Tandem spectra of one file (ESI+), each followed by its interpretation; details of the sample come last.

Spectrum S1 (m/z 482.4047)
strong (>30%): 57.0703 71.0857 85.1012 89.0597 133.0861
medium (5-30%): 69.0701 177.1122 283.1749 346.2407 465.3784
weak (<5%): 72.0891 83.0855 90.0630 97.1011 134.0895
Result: Likely formula C25H52O7 ([M+NH4]+, ion C25H56NO7+). tR 357 s.
Peak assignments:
  57.0703 C4H9+
  69.0701 C5H9+
  71.0857 C5H11+
  85.1012 C6H13+
  283.1749 C12H27O7+
  465.3784 C25H53O7+ (loss of NH3)
Structure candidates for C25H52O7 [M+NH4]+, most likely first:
  0.30 CCCCCCCCCCCCCOCCOCCOCCOCCOCCOCCO
  0.11 CC(C)CCCCCCCCCCOCCOCCOCCOCCOCCOCCO
  0.59 other

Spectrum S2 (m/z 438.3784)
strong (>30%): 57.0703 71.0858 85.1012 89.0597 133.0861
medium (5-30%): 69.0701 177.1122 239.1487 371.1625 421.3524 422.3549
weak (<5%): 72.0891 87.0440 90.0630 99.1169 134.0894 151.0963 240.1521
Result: Likely formula C23H48O6 ([M+NH4]+, ion C23H52NO6+). Likely class: Organooxygen compounds. tR 358 s.
Peak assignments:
  57.0703 C4H9+
  69.0701 C5H9+
  71.0858 C5H11+
  85.1012 C6H13+
  99.1169 C7H15+
  239.1487 C10H23O6+
  421.3524 C23H49O6+ (loss of NH3)
Structure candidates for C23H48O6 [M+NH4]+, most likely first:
  0.30 2-[2-[2-[2-(2-tridecoxyethoxy)ethoxy]ethoxy]ethoxy]ethanol, CCCCCCCCCCCCCOCCOCCOCCOCCOCCO
  0.70 other

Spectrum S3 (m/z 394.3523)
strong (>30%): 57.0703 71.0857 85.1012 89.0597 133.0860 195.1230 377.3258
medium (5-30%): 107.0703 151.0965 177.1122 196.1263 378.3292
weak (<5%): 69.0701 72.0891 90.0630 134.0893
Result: Likely formula C21H44O5 ([M+NH4]+, ion C21H48NO5+). tR 363 s.
Peak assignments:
  57.0703 C4H9+
  69.0701 C5H9+
  71.0857 C5H11+
  85.1012 C6H13+
  107.0703 C4H11O3+
  151.0965 C6H15O4+
  195.1230 C8H19O5+
  377.3258 C21H45O5+ (loss of NH3)
Structure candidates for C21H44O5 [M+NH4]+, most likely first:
  0.30 2-[2-[2-(2-tridecoxyethoxy)ethoxy]ethoxy]ethanol, CCCCCCCCCCCCCOCCOCCOCCOCCO
  0.05 2-[2-[2-[2-(11-methyldodecoxy)ethoxy]ethoxy]ethoxy]ethanol, CC(C)CCCCCCCCCCOCCOCCOCCOCCO
  0.65 other

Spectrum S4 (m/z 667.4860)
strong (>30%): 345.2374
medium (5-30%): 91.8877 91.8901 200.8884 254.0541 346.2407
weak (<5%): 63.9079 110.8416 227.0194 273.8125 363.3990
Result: Unknown. tR 358 s.

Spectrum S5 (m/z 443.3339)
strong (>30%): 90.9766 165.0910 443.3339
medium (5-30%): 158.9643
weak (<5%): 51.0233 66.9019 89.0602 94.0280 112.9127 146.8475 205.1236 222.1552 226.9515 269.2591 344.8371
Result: Likely formula C23H48O6 ([M+Na]+, ion C23H48NaO6+). Likely class: Organooxygen compounds. This ion alone may not settle the call. tR 364 s.
Peak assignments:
  165.0910 C10H13O2+
  443.3339 C23H48NaO6+ precursor
